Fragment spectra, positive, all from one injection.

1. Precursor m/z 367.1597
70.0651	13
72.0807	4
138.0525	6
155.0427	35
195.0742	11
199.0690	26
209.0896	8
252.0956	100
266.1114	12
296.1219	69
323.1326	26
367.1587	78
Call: Ion C14H24N4NaO6+, likely [M+Na]+ of C14H24N4O6; structure open. Observed at 1.2 min.
Peak assignments: 367.1587 = C14H24N4NaO6+ precursor | 323.1326 = C12H20N4NaO5+ (loss of C2H4O) | 296.1219 = C11H19N3NaO5+ (loss of C3H5NO) | 266.1114 = C10H17N3NaO4+ | 252.0956 = C9H15N3NaO4+ | 209.0896 = C8H14N2NaO3+ | 199.0690 = C6H12N2NaO4+ | 195.0742 = C7H12N2NaO3+ | 155.0427 = C4H8N2NaO3+ | 138.0525 = C5H9NNaO2+ | 72.0807 = C4H10N+ | 70.0651 = C4H8N+
Chance of each structure for C14H24N4O6 [M+Na]+: 8% CC(NC(=O)C1CCCN1C(=O)C(NC(=O)CN)C(C)O)C(=O)O (in silico) | 5% CC(NC(=O)C1CCCN1C(=O)CNC(=O)C(N)C(C)O)C(=O)O (in silico) | 87% other

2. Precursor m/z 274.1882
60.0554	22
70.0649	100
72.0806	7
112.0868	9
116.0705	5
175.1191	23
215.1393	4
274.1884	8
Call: Ion C11H24N5O3+, likely [M+H]+ of C11H23N5O3; structure open. Class: Carboxylic acids and derivatives. Observed at 1.0 min.
Peak assignments: 274.1884 = C11H24N5O3+ precursor | 215.1393 = C10H19N2O3+ (loss of CH5N3) | 175.1191 = C6H15N4O2+ (loss of C5H9NO) | 116.0705 = C5H10NO2+ | 112.0868 = C5H10N3+ | 72.0806 = C4H10N+ | 70.0649 = C4H8N+
Chance of each structure for C11H23N5O3 [M+H]+: 18% Arg-Val, CC(C)C(NC(=O)C(N)CCCNC(=N)N)C(=O)O | 82% other

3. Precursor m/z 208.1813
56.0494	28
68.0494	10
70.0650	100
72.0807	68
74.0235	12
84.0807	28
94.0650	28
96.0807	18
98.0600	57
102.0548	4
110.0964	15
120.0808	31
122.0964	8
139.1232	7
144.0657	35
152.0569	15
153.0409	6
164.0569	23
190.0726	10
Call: Ion formula C12H22N3+; adduct and structure open. Observed at 1.1 min.
Peak assignments: 139.1232 = C8H15N2+ (loss of C4H7N) | 122.0964 = C8H12N+ (loss of C4H10N2) | 120.0808 = C8H10N+ (loss of C4H12N2) | 110.0964 = C7H12N+ (loss of C5H10N2) | 96.0807 = C6H10N+ | 94.0650 = C6H8N+ | 84.0807 = C5H10N+ | 72.0807 = C4H10N+ | 70.0650 = C4H8N+ | 68.0494 = C4H6N+ | 56.0494 = C3H6N+

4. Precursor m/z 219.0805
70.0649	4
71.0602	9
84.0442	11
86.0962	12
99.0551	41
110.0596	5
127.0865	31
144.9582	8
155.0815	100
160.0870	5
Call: Ion C8H15N2O3S+, likely [M+H]+ of C8H14N2O3S; structure open. Class: Carboxylic acids and derivatives. Observed at 1.0 min.
Peak assignments: 155.0815 = C7H11N2O2+ (loss of CH4OS) | 127.0865 = C6H11N2O+ (loss of C2H4O2S) | 110.0596 = C6H8NO+ | 99.0551 = C4H7N2O+ | 86.0962 = C5H12N+ | 84.0442 = C4H6NO+ | 71.0602 = C3H7N2+ | 70.0649 = C4H8N+
Chance of each structure for C8H14N2O3S [M+H]+: 10% CC1NC(=O)C(CC[S+](C)[O-])NC1=O (in silico) | 90% other

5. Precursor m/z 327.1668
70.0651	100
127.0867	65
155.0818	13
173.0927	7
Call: Ion C14H23N4O5+, likely [M+H]+ of C14H22N4O5; structure open. Class: Polypeptides. Observed at 1.1 min.
Peak assignments: 173.0927 = C7H13N2O3+ | 155.0818 = C7H11N2O2+ | 127.0867 = C6H11N2O+ | 70.0651 = C4H8N+
Chance of each structure for C14H22N4O5 [M+H]+: 15% NCC(=O)N1CCCC1C(=O)N1CCCC1C(=O)NCC(=O)O (in silico) | 85% other

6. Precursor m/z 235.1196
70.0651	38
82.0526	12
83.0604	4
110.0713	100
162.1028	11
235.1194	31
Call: Neutral formula C11H14N4O2 ([M+H]+); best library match Cyclo(his-pro), SMILES [nH]1cncc1CC1NC(=O)C2CCCN2C1=O. Observed at 1.1 min.
Peak assignments: 235.1194 = C11H15N4O2+ precursor | 162.1028 = C9H12N3+ (loss of C2H3NO2) | 110.0713 = C5H8N3+ | 83.0604 = C4H7N2+ | 70.0651 = C4H8N+

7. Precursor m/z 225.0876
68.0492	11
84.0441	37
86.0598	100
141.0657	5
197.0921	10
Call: Ion formula C10H13N2O4+; adduct and structure open. Class: Carboxylic acids and derivatives. Observed at 1.0 min.
Peak assignments: 197.0921 = C9H13N2O3+ (loss of CO) | 141.0657 = C6H9N2O2+ (loss of C4H4O2) | 86.0598 = C4H8NO+ | 84.0441 = C4H6NO+ | 68.0492 = C4H6N+
Chance of each structure: 18% O=C(O)CCC1NC(=O)C2CC(O)CN2C1=O as [M+H-H2O]+ (in silico) | 5% O=C1CC2C(=O)N3CC(O)CC3C(=O)N2C1 as [M+H]+ | 77% other

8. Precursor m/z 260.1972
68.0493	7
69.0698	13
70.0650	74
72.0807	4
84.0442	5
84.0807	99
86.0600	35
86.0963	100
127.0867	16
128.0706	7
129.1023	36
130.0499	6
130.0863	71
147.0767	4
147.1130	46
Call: Ion C12H26N3O3+, likely [M+H]+ of C12H25N3O3; structure open. Class: Carboxylic acids and derivatives. Observed at 1.0 min.
Peak assignments: 147.1130 = C6H15N2O2+ | 147.0767 = C5H11N2O3+ | 130.0863 = C6H12NO2+ | 130.0499 = C5H8NO3+ | 129.1023 = C6H13N2O+ | 128.0706 = C6H10NO2+ | 127.0867 = C6H11N2O+ | 86.0963 = C5H12N+ | 86.0600 = C4H8NO+ | 84.0807 = C5H10N+ | 84.0442 = C4H6NO+ | 72.0807 = C4H10N+ | 70.0650 = C4H8N+ | 69.0698 = C5H9+ | 68.0493 = C4H6N+

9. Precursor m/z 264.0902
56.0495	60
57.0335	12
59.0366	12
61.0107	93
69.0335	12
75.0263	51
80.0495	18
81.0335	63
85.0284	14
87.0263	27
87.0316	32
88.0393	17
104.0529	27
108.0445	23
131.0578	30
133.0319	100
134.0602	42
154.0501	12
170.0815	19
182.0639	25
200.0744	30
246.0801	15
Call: Ion C10H18NO5S+, likely [M+H]+ of C10H17NO5S; structure open. Class: Carboxylic acids and derivatives. Observed at 1.1 min.
Peak assignments: 246.0801 = C10H16NO4S+ (loss of H2O) | 200.0744 = C9H14NO2S+ (loss of CH2O2 + H2O) | 182.0639 = C9H12NOS+ (loss of CH6O4) | 170.0815 = C8H12NO3+ (loss of C2H6O2S) | 154.0501 = C7H8NO3+ | 134.0602 = C8H8NO+ | 133.0319 = C5H9O2S+ | 108.0445 = C6H6NO+ | 104.0529 = C4H10NS+ | 88.0393 = C3H6NO2+ | 87.0263 = C4H7S+ | 85.0284 = C4H5O2+ | 81.0335 = C5H5O+ | 80.0495 = C5H6N+ | 75.0263 = C3H7S+ | 69.0335 = C4H5O+ | 61.0107 = C2H5S+ | 57.0335 = C3H5O+ | 56.0495 = C3H6N+

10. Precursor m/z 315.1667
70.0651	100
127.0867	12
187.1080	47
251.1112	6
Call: Ion C13H23N4O5+, likely [M+H]+ of C13H22N4O5; structure open. Class: Polypeptides. Observed at 1.1 min.
Peak assignments: 187.1080 = C8H15N2O3+ | 127.0867 = C6H11N2O+ | 70.0651 = C4H8N+
Chance of each structure for C13H22N4O5 [M+H]+: 21% CC(N)C(=O)NCC(=O)N1CCCC1C(=O)NC(C)C(=O)O (in silico) | 79% other

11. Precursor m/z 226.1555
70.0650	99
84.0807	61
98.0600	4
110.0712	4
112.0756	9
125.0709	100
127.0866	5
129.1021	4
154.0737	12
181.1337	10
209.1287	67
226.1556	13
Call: Ion formula C11H20N3O2+; adduct and structure open. May be an in-source fragment. Observed at 0.9 min.
Peak assignments: 226.1556 = C11H20N3O2+ precursor | 209.1287 = C11H17N2O2+ (loss of NH3) | 181.1337 = C10H17N2O+ (loss of CH3NO) | 154.0737 = C7H10N2O2+• | 129.1021 = C6H13N2O+ (loss of C5H7NO) | 127.0866 = C6H11N2O+ (loss of C5H9NO) | 125.0709 = C6H9N2O+ | 112.0756 = C6H10NO+ | 110.0712 = C5H8N3+ | 98.0600 = C5H8NO+ | 84.0807 = C5H10N+ | 70.0650 = C4H8N+

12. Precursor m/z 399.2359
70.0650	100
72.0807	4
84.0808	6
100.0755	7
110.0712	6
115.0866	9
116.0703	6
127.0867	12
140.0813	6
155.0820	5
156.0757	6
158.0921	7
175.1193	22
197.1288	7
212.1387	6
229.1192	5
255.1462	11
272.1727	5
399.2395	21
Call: Level 3: related to the [M+H]+ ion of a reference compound, CCC(C)C(N)C(=O)N1CCCC1C(=O)NC(CCCN=C(N)N)C(=O)O, with +O -H2 (+13.9793 Da). Ion C17H31N6O5+, neutral C17H30N6O5. The scaffold is a hypothesis. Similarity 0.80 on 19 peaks. Observed at 1.0 min.
Peak assignments: 399.2395 = C17H31N6O5+ precursor | 272.1727 = C11H22N5O3+ | 255.1462 = C11H19N4O3+ | 229.1192 = C10H17N2O4+ | 212.1387 = C10H18N3O2+ | 197.1288 = C10H17N2O2+ | 175.1193 = C6H15N4O2+ | 158.0921 = C6H12N3O2+ | 155.0820 = C7H11N2O2+ | 140.0813 = C6H10N3O+ | 127.0867 = C6H11N2O+ | 116.0703 = C5H10NO2+ | 115.0866 = C5H11N2O+ | 110.0712 = C5H8N3+ | 100.0755 = C5H10NO+ | 84.0808 = C5H10N+ | 72.0807 = C4H10N+ | 70.0650 = C4H8N+

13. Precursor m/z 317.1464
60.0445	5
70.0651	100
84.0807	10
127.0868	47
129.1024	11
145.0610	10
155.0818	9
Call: Ion C12H21N4O6+, likely [M+H]+ of C12H20N4O6; structure open. Class: Polypeptides. Observed at 1.0 min.
Peak assignments: 155.0818 = C7H11N2O2+ | 145.0610 = C5H9N2O3+ | 129.1024 = C6H13N2O+ | 127.0868 = C6H11N2O+ | 84.0807 = C5H10N+ | 70.0651 = C4H8N+ | 60.0445 = C2H6NO+
Chance of each structure for C12H20N4O6 [M+H]+: 14% NCC(=O)N1CCCC1C(=O)NC(CO)C(=O)NCC(=O)O (in silico) | 86% other

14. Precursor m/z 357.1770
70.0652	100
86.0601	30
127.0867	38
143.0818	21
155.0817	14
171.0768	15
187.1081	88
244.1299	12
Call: Ion C15H25N4O6+, likely [M+H]+ of C15H24N4O6; structure open. Observed at 1.1 min.
Peak assignments: 244.1299 = C10H18N3O4+ | 187.1081 = C8H15N2O3+ | 171.0768 = C7H11N2O3+ | 155.0817 = C7H11N2O2+ | 143.0818 = C6H11N2O2+ | 127.0867 = C6H11N2O+ | 86.0601 = C4H8NO+ | 70.0652 = C4H8N+
Chance of each structure for C15H24N4O6 [M+H]+: 18% CC(NC(=O)C1CCCN1C(=O)CNC(=O)C1CC(O)CN1)C(=O)O (in silico) | 82% other

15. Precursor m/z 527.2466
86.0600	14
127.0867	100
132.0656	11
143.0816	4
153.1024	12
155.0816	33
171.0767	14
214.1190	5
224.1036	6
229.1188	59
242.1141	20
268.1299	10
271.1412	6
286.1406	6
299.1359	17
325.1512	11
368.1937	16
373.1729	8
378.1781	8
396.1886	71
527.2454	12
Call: Ion C22H35N6O9+, likely [M+H]+ of C22H34N6O9; structure open. Class: Polypeptides. Observed at 1.2 min.
Peak assignments: 527.2454 = C22H35N6O9+ precursor | 396.1886 = C17H26N5O6+ | 378.1781 = C17H24N5O5+ | 373.1729 = C15H25N4O7+ | 368.1937 = C16H26N5O5+ | 325.1512 = C14H21N4O5+ | 299.1359 = C12H19N4O5+ | 286.1406 = C12H20N3O5+ | 268.1299 = C12H18N3O4+ | 242.1141 = C10H16N3O4+ | 229.1188 = C10H17N2O4+ | 224.1036 = C10H14N3O3+ | 214.1190 = C9H16N3O3+ | 171.0767 = C7H11N2O3+ | 155.0816 = C7H11N2O2+ | 153.1024 = C8H13N2O+ | 143.0816 = C6H11N2O2+ | 132.0656 = C5H10NO3+ | 127.0867 = C6H11N2O+ | 86.0600 = C4H8NO+
Chance of each structure for C22H34N6O9 [M+H]+: 11% NCC(=O)N1CCCC1C(=O)NC(CO)C(=O)NCC(=O)N1CCCC1C(=O)N1CC(O)CC1C(=O)O (in silico) | 89% other

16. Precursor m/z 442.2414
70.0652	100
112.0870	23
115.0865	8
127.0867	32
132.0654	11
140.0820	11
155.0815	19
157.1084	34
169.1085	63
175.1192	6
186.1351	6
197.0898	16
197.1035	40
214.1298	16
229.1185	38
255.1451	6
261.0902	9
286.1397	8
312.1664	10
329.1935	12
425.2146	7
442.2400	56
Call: Ion C18H32N7O6+, likely [M+H]+ of C18H31N7O6; structure open. Class: Polypeptides. Observed at 1.0 min.
Peak assignments: 442.2400 = C18H32N7O6+ precursor | 425.2146 = C18H29N6O6+ (loss of NH3) | 329.1935 = C13H25N6O4+ | 312.1664 = C13H22N5O4+ | 286.1397 = C12H20N3O5+ | 255.1451 = C11H19N4O3+ | 229.1185 = C10H17N2O4+ | 214.1298 = C8H16N5O2+ | 197.1035 = C8H13N4O2+ | 186.1351 = C7H16N5O+ | 175.1192 = C6H15N4O2+ | 169.1085 = C7H13N4O+ | 157.1084 = C6H13N4O+ | 155.0815 = C7H11N2O2+ | 140.0820 = C6H10N3O+ | 132.0654 = C5H10NO3+ | 127.0867 = C6H11N2O+ | 115.0865 = C5H11N2O+ | 112.0870 = C5H10N3+ | 70.0652 = C4H8N+

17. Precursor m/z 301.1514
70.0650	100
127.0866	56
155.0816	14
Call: Ion C12H21N4O5+, likely [M+H]+ of C12H20N4O5; structure open. Class: Polypeptides. Observed at 1.1 min.
Peak assignments: 155.0816 = C7H11N2O2+ | 127.0866 = C6H11N2O+ | 70.0650 = C4H8N+
Chance of each structure for C12H20N4O5 [M+H]+: 14% CC(NC(=O)C1CCCN1C(=O)CN)C(=O)NCC(=O)O (in silico) | 86% other

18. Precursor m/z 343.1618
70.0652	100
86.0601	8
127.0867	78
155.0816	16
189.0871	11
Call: Ion C14H23N4O6+, likely [M+H]+ of C14H22N4O6; structure open. Class: Carboxylic acids and derivatives. Observed at 1.1 min.
Peak assignments: 189.0871 = C7H13N2O4+ | 155.0816 = C7H11N2O2+ | 127.0867 = C6H11N2O+ | 86.0601 = C4H8NO+ | 70.0652 = C4H8N+
Chance of each structure for C14H22N4O6 [M+H]+: 20% NCC(=O)N1CCCC1C(=O)N1CC(O)CC1C(=O)NCC(=O)O (in silico) | 80% other

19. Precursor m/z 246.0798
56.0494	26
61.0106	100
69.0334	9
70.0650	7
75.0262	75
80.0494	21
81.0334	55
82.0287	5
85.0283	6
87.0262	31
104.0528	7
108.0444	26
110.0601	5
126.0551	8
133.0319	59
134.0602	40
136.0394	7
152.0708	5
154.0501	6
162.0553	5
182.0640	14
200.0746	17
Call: Ion formula C10H16NO4S+; adduct and structure open. Class: Carboxylic acids and derivatives. Observed at 1.1 min.
Peak assignments: 200.0746 = C9H14NO2S+ (loss of CH2O2) | 182.0640 = C9H12NOS+ (loss of CH2O2 + H2O) | 162.0553 = C9H8NO2+ (loss of CH8O2S) | 154.0501 = C7H8NO3+ (loss of C3H8OS) | 152.0708 = C8H10NO2+ (loss of C2H6O2S) | 136.0394 = C7H6NO2+ | 134.0602 = C8H8NO+ | 133.0319 = C5H9O2S+ | 126.0551 = C6H8NO2+ | 110.0601 = C6H8NO+ | 108.0444 = C6H6NO+ | 104.0528 = C4H10NS+ | 87.0262 = C4H7S+ | 85.0283 = C4H5O2+ | 82.0287 = C4H4NO+ | 81.0334 = C5H5O+ | 80.0494 = C5H6N+ | 75.0262 = C3H7S+ | 70.0650 = C4H8N+ | 69.0334 = C4H5O+ | 61.0106 = C2H5S+ | 56.0494 = C3H6N+

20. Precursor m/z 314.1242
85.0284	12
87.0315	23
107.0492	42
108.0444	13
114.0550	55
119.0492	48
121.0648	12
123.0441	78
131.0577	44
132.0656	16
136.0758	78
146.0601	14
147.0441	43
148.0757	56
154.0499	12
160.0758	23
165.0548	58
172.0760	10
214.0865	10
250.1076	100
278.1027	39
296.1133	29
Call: Ion C14H20NO7+, likely [M+H]+ of C14H19NO7; structure open. Observed at 1.1 min.
Peak assignments: 296.1133 = C14H18NO6+ (loss of H2O) | 278.1027 = C14H16NO5+ (loss of 2 H2O) | 250.1076 = C13H16NO4+ (loss of CH2O2 + H2O) | 214.0865 = C13H12NO2+ | 172.0760 = C11H10NO+ | 165.0548 = C9H9O3+ | 160.0758 = C10H10NO+ | 154.0499 = C7H8NO3+ | 148.0757 = C9H10NO+ | 147.0441 = C9H7O2+ | 146.0601 = C9H8NO+ | 136.0758 = C8H10NO+ | 132.0656 = C5H10NO3+ | 123.0441 = C7H7O2+ | 121.0648 = C8H9O+ | 119.0492 = C8H7O+ | 114.0550 = C5H8NO2+ | 108.0444 = C6H6NO+ | 107.0492 = C7H7O+ | 85.0284 = C4H5O2+
Chance of each structure for C14H19NO7 [M+H]+: 14% O=C(O)C(Cc1ccc(O)cc1)NCC1(O)OCC(O)C1O (in silico) | 7% O=C(O)C(Cc1ccc(O)cc1)NCC(=O)C(O)C(O)CO (in silico) | 79% other

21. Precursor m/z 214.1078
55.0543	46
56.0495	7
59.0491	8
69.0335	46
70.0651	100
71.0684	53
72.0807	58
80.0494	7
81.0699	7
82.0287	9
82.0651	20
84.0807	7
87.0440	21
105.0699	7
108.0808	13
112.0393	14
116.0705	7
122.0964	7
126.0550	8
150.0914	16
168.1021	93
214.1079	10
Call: Ion formula C10H16NO4+; adduct and structure open. Observed at 1.1 min.
Peak assignments: 214.1079 = C10H16NO4+ precursor | 168.1021 = C9H14NO2+ (loss of CH2O2) | 150.0914 = C9H12NO+ (loss of CH2O2 + H2O) | 126.0550 = C6H8NO2+ (loss of C4H8O2) | 122.0964 = C8H12N+ (loss of C2H4O4) | 116.0705 = C5H10NO2+ (loss of C5H6O2) | 112.0393 = C5H6NO2+ | 108.0808 = C7H10N+ | 105.0699 = C8H9+ | 87.0440 = C4H7O2+ | 84.0807 = C5H10N+ | 82.0651 = C5H8N+ | 82.0287 = C4H4NO+ | 81.0699 = C6H9+ | 80.0494 = C5H6N+ | 72.0807 = C4H10N+ | 70.0651 = C4H8N+ | 69.0335 = C4H5O+ | 59.0491 = C3H7O+ | 56.0495 = C3H6N+ | 55.0543 = C4H7+

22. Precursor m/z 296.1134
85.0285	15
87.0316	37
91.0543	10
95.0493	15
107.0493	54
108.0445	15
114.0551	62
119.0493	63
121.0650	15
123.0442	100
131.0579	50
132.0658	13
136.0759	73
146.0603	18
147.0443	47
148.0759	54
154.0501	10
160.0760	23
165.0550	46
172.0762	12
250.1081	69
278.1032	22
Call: Ion formula C14H18NO6+; adduct and structure open. Class: Carboxylic acids and derivatives. May be an in-source fragment of scan 20. Observed at 1.1 min.
Peak assignments: 278.1032 = C14H16NO5+ (loss of H2O) | 250.1081 = C13H16NO4+ (loss of CH2O2) | 172.0762 = C11H10NO+ | 165.0550 = C9H9O3+ | 160.0760 = C10H10NO+ | 154.0501 = C7H8NO3+ | 148.0759 = C9H10NO+ | 147.0443 = C9H7O2+ | 146.0603 = C9H8NO+ | 136.0759 = C8H10NO+ | 132.0658 = C5H10NO3+ | 123.0442 = C7H7O2+ | 121.0650 = C8H9O+ | 119.0493 = C8H7O+ | 114.0551 = C5H8NO2+ | 108.0445 = C6H6NO+ | 107.0493 = C7H7O+ | 95.0493 = C6H7O+ | 91.0543 = C7H7+ | 85.0285 = C4H5O2+

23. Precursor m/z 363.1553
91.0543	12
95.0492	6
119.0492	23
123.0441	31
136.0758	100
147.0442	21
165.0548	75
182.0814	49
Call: Ion formula C18H23N2O6+; adduct and structure open. Class: Carboxylic acids and derivatives. Observed at 0.9 min.
Peak assignments: 182.0814 = C9H12NO3+ | 165.0548 = C9H9O3+ | 147.0442 = C9H7O2+ | 136.0758 = C8H10NO+ | 123.0441 = C7H7O2+ | 119.0492 = C8H7O+ | 95.0492 = C6H7O+ | 91.0543 = C7H7+
Chance of each structure for C9H11NO3 [2M+H]+: 30% Tyrosine, NC(Cc1ccc(O)cc1)C(=O)O | 70% other

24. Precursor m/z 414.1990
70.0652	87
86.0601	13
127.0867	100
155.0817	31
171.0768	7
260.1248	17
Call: Ion C17H28N5O7+, likely [M+H]+ of C17H27N5O7; structure open. Observed at 1.1 min.
Peak assignments: 260.1248 = C10H18N3O5+ | 171.0768 = C7H11N2O3+ | 155.0817 = C7H11N2O2+ | 127.0867 = C6H11N2O+ | 86.0601 = C4H8NO+ | 70.0652 = C4H8N+
Chance of each structure for C17H27N5O7 [M+H]+: 14% CC(NC(=O)CNC(=O)C1CC(O)CN1C(=O)C1CCCN1C(=O)CN)C(=O)O (in silico) | 86% other

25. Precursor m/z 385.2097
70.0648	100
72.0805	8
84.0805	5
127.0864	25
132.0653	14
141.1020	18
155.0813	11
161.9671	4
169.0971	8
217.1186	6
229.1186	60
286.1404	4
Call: Ion C17H29N4O6+, likely [M+H]+ of C17H28N4O6; structure open. Observed at 1.0 min.
Peak assignments: 286.1404 = C12H20N3O5+ (loss of C5H9NO) | 229.1186 = C10H17N2O4+ | 217.1186 = C9H17N2O4+ | 169.0971 = C8H13N2O2+ | 155.0813 = C7H11N2O2+ | 141.1020 = C7H13N2O+ | 132.0653 = C5H10NO3+ | 127.0864 = C6H11N2O+ | 84.0805 = C5H10N+ | 72.0805 = C4H10N+ | 70.0648 = C4H8N+
Chance of each structure for C17H28N4O6 [M+H]+: 19% CC(C)C(N)C(=O)NCC(=O)N1CCCC1C(=O)N1CC(O)CC1C(=O)O (in silico) | 81% other

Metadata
Organism or sample type: Burkholderia
Instrument: Orbitrap ID-X
Preparation in this study: Culture extracts made by butanol extraction, XAD resin adsorption or methanol pellet extraction; non-targeted LC-MS/MS on an Orbitrap ID-X.
Medium: 2S4G
Method: Orbitrap ID-X LC-MS/MS
Extract: butanol
Project: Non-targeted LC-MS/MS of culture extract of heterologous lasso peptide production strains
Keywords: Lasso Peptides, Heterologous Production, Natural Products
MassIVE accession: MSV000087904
